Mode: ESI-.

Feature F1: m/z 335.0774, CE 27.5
Mz 335.077; height 0.47; annotation precursor
Mz 179.035; height 0.05; annotation C9H7O4-
Mz 173.046; height 0.02
Mz 162.028; height 0.05
Mz 161.025; height 1.00; annotation C9H5O3-
Mz 137.025; height 0.01
Mz 136.049; height 0.01
Mz 135.045; height 0.28; annotation C8H7O2-
Mz 134.034; height 0.01
Mz 133.030; height 0.26; annotation C8H5O2-
Mz 113.061; height 0.02
Mz 111.045; height 0.02
Mz 93.035; height 0.13; annotation C6H5O-
Mz 71.014; height 0.01
Mz 67.019; height 0.02
Mz 61.988; height 0.03
Mz 59.014; height 0.05; annotation C2H3O2-
-> Likely formula C16H16O8 ([M-H]-, ion C16H15O8-). (p = 0.85).
Chance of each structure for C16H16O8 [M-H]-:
  3-Caffeoylquinic acid lactone, O=C(C=Cc1ccc(O)c(O)c1)OC1CC2(O)CC(OC2=O)C1O (0.10)
  4-Caffeoyl-1,5-quinide, O=C(C=Cc1ccc(O)c(O)c1)OC1C(O)CC2(O)CC1OC2=O (0.09)
  4-o-caffeoylshikimic acid, O=C(C=Cc1ccc(O)c(O)c1)OC1C(O)C=C(C(=O)O)CC1O (0.04)
  Dactylifric acid, O=C(C=Cc1ccc(O)c(O)c1)OC1C=C(C(=O)O)CC(O)C1O (0.04)
  O=C(C=Cc1ccc(O)c(O)c1)OC1CC2(O)CC(O)C1OC2=O (0.03)
  other (0.70)

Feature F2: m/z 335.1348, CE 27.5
Mz 335.135; height 0.01; annotation precursor
Mz 215.092; height 0.02
Mz 197.082; height 0.05; annotation C10H13O4-
Mz 187.098; height 0.01
Mz 179.035; height 0.05; annotation C9H7O4-
Mz 174.085; height 0.06
Mz 173.082; height 1.00; annotation C8H13O4-
Mz 161.025; height 0.02
Mz 153.092; height 0.02
Mz 135.046; height 0.05; annotation C8H7O2-
Mz 129.092; height 0.02
Mz 113.025; height 0.02
Mz 112.085; height 0.02
Mz 111.082; height 0.49; annotation C7H11O-
Mz 111.045; height 0.01
Mz 109.066; height 0.01
Mz 93.035; height 0.02
Mz 83.050; height 0.05; annotation C5H7O-
Mz 71.014; height 0.01
Mz 70.076; height 0.01
Mz 59.014; height 0.02
Mz 57.034; height 0.02
-> Ion formula C14H23O9-; adduct and structure open. (p = 0.99).

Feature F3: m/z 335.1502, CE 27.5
Mz 335.150; height 1.00; annotation precursor
Mz 317.140; height 0.02
Mz 291.160; height 0.06; annotation C17H23O4- (loss of CO2)
Mz 248.069; height 0.03
Mz 247.170; height 0.06; annotation C16H23O2- (loss of C2O4)
Mz 247.098; height 0.01
Mz 235.098; height 0.01
Mz 223.095; height 0.05
Mz 222.090; height 0.44; annotation C12H14O4-•
Mz 221.118; height 0.02; annotation C13H17O3-
Mz 221.082; height 0.04; annotation C12H13O4-
Mz 209.082; height 0.03; annotation C11H13O4-
Mz 207.067; height 0.02; annotation C11H11O4-
Mz 183.066; height 0.01
Mz 181.049; height 0.01
Mz 180.043; height 0.10; annotation C9H8O4-•
Mz 179.108; height 0.03; annotation C11H15O2-
Mz 179.035; height 0.04; annotation C9H7O4-
Mz 178.027; height 0.01
Mz 167.072; height 0.02; annotation C9H11O3-
Mz 165.056; height 0.01
Mz 153.056; height 0.02; annotation C8H9O3-
Mz 152.048; height 0.04
Mz 151.040; height 0.01
Mz 135.046; height 0.01
Mz 125.061; height 0.06; annotation C7H9O2-
Mz 125.025; height 0.02; annotation C6H5O3-
Mz 123.082; height 0.02; annotation C8H11O-
Mz 111.045; height 0.28; annotation C6H7O2-
Mz 109.066; height 0.01
Mz 109.030; height 0.01
Mz 99.082; height 0.01
Mz 99.009; height 0.01
Mz 87.046; height 0.02; annotation C4H7O2-
Mz 85.066; height 0.02; annotation C5H9O-
Mz 70.877; height 0.01
-> Tentative composition C18H23O6-. (p = 0.83).

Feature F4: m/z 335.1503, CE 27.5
Mz 335.150; height 1.00; annotation precursor
Mz 318.136; height 0.02
Mz 317.141; height 0.02; annotation C18H21O5- (loss of H2O)
Mz 291.124; height 0.08; annotation C16H19O5- (loss of C2H4O)
Mz 289.144; height 0.02; annotation C17H21O4- (loss of CH2O2)
Mz 274.146; height 0.02
Mz 273.078; height 0.01; annotation C15H13O5- (loss of C3H10O)
Mz 248.165; height 0.02
Mz 247.135; height 0.01; annotation C15H19O3- (loss of C3H4O3)
Mz 238.085; height 0.09; annotation C12H14O5-•
Mz 237.076; height 0.02; annotation C12H13O5- (loss of C6H10O)
Mz 219.067; height 0.02; annotation C12H11O4-
Mz 209.082; height 0.04; annotation C11H13O4-
Mz 205.087; height 0.01; annotation C12H13O3-
Mz 193.087; height 0.09; annotation C11H13O3-
Mz 191.071; height 0.02; annotation C11H11O3-
Mz 182.022; height 0.01
Mz 165.092; height 0.04; annotation C10H13O2-
Mz 165.055; height 0.01; annotation C9H9O3-
Mz 164.048; height 0.02; annotation C9H8O3-•
Mz 163.077; height 0.02; annotation C10H11O2-
Mz 163.040; height 0.01; annotation C9H7O3-
Mz 153.019; height 0.02; annotation C7H5O4-
Mz 151.076; height 0.01; annotation C9H11O2-
Mz 137.061; height 0.02; annotation C8H9O2-
Mz 125.061; height 0.13; annotation C7H9O2-
Mz 125.025; height 0.01; annotation C6H5O3-
Mz 121.066; height 0.15; annotation C8H9O-
Mz 109.066; height 0.03; annotation C7H9O-
Mz 109.030; height 0.07; annotation C6H5O2-
Mz 99.082; height 0.03; annotation C6H11O-
Mz 97.066; height 0.06; annotation C6H9O-
Mz 71.050; height 0.02; annotation C4H7O-
Mz 71.014; height 0.02; annotation C3H3O2-
Mz 61.988; height 0.01
Mz 59.014; height 0.02; annotation C2H3O2-
-> Ion formula C18H23O6-; adduct and structure open. (p = 0.99).

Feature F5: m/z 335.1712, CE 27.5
Mz 335.172; height 1.00; annotation precursor
Mz 317.162; height 0.02; annotation C15H25O7- (loss of H2O)
Mz 273.041; height 0.06
Mz 258.017; height 0.03
Mz 193.088; height 0.01
Mz 193.015; height 0.02
Mz 191.072; height 0.01
Mz 174.122; height 0.02
Mz 173.118; height 0.37; annotation C9H17O3-
Mz 161.024; height 0.01
Mz 155.108; height 0.02; annotation C9H15O2-
Mz 151.004; height 0.01
Mz 137.025; height 0.01
Mz 135.045; height 0.01
Mz 127.113; height 0.02; annotation C8H15O-
Mz 125.025; height 0.01
Mz 124.017; height 0.01
Mz 113.025; height 0.03; annotation C5H5O3-
Mz 111.045; height 0.01
Mz 111.009; height 0.01
Mz 101.025; height 0.07; annotation C4H5O3-
Mz 99.009; height 0.01
Mz 97.030; height 0.01; annotation C5H5O2-
Mz 95.014; height 0.01
Mz 89.025; height 0.02; annotation C3H5O3-
Mz 87.009; height 0.01
Mz 85.030; height 0.05; annotation C4H5O2-
Mz 83.014; height 0.03; annotation C4H3O2-
Mz 75.009; height 0.01
Mz 73.030; height 0.03; annotation C3H5O2-
Mz 72.993; height 0.01
Mz 71.014; height 0.13; annotation C3H3O2-
Mz 61.988; height 0.04
Mz 59.014; height 0.14; annotation C2H3O2-
Mz 57.034; height 0.01
Mz 55.019; height 0.01
-> Ion formula C15H27O8-; adduct and structure open. (p = 1.00).

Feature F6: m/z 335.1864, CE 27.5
Mz 335.186; height 1.00; annotation precursor
Mz 317.139; height 0.03
Mz 291.123; height 0.04; annotation C16H19O5- (loss of C3H8)
Mz 238.084; height 0.05; annotation C12H14O5-•
Mz 237.076; height 0.02; annotation C12H13O5- (loss of C7H14)
Mz 209.082; height 0.11; annotation C11H13O4-
Mz 196.069; height 0.01
Mz 195.066; height 0.16; annotation C10H11O4-
Mz 193.087; height 0.01; annotation C11H13O3-
Mz 183.067; height 0.01; annotation C9H11O4-
Mz 181.087; height 0.01; annotation C10H13O3-
Mz 165.092; height 0.06; annotation C10H13O2-
Mz 163.113; height 0.01; annotation C11H15O-
Mz 147.082; height 0.03; annotation C10H11O-
Mz 137.097; height 0.01; annotation C9H13O-
Mz 137.061; height 0.02; annotation C8H9O2-
Mz 136.053; height 0.01
Mz 127.077; height 0.01; annotation C7H11O2-
Mz 126.065; height 0.01
Mz 125.061; height 0.24; annotation C7H9O2-
Mz 125.025; height 0.01; annotation C6H5O3-
Mz 123.082; height 0.03; annotation C8H11O-
Mz 121.066; height 0.08; annotation C8H9O-
Mz 111.009; height 0.01; annotation C5H3O3-
Mz 109.066; height 0.06; annotation C7H9O-
Mz 109.030; height 0.02; annotation C6H5O2-
Mz 101.061; height 0.02; annotation C5H9O2-
Mz 99.082; height 0.04; annotation C6H11O-
Mz 97.066; height 0.01; annotation C6H9O-
Mz 95.050; height 0.01; annotation C6H7O-
Mz 95.014; height 0.01; annotation C5H3O2-
Mz 81.035; height 0.03; annotation C5H5O-
Mz 80.027; height 0.01
Mz 71.050; height 0.02; annotation C4H7O-
Mz 70.976; height 0.01
Mz 68.998; height 0.02; annotation C3HO2-
-> Likely formula C19H28O5 ([M-H]-, ion C19H27O5-). (p = 0.95).

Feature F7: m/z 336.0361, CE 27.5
Mz 277.141; height 0.01
Mz 274.043; height 0.10
Mz 273.040; height 1.00
Mz 263.209; height 0.01
Mz 259.020; height 0.04
Mz 258.017; height 0.65
Mz 257.045; height 0.04
Mz 242.022; height 0.03
Mz 209.082; height 0.02
Mz 191.056; height 0.05
Mz 163.040; height 0.09; annotation C9H7O3-
Mz 125.061; height 0.03
Mz 122.070; height 0.01
Mz 121.066; height 0.01
Mz 119.051; height 0.04; annotation C8H7O-
Mz 111.045; height 0.02
Mz 61.988; height 0.37
Mz 59.014; height 0.03
-> Level 4: C14H10NO9-.

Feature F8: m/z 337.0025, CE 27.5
Mz 337.002; height 0.61; annotation precursor
Mz 258.049; height 0.09
Mz 257.045; height 1.00; annotation C14H9O5- (loss of SO3)
Mz 243.026; height 0.06
Mz 242.022; height 0.80
Mz 214.027; height 0.10
Mz 213.020; height 0.02
Mz 199.036; height 0.01
Mz 198.032; height 0.11
Mz 191.056; height 0.05
Mz 187.004; height 0.04
Mz 186.032; height 0.05
Mz 173.025; height 0.03
Mz 171.041; height 0.01
Mz 170.038; height 0.13; annotation C11H6O2-•
Mz 163.040; height 0.08
Mz 158.038; height 0.03
Mz 145.030; height 0.02
Mz 119.050; height 0.05
Mz 59.014; height 0.03
-> Likely formula C14H10O8S ([M-H]-, ion C14H9O8S-). (p = 0.98).

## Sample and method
Species named by the depositors: Hypericum longistylum
Mass spectrometer: Q Exactive
Project: Reference metabolome of Hypericum longistylum, several tissues, redundant spectra removed
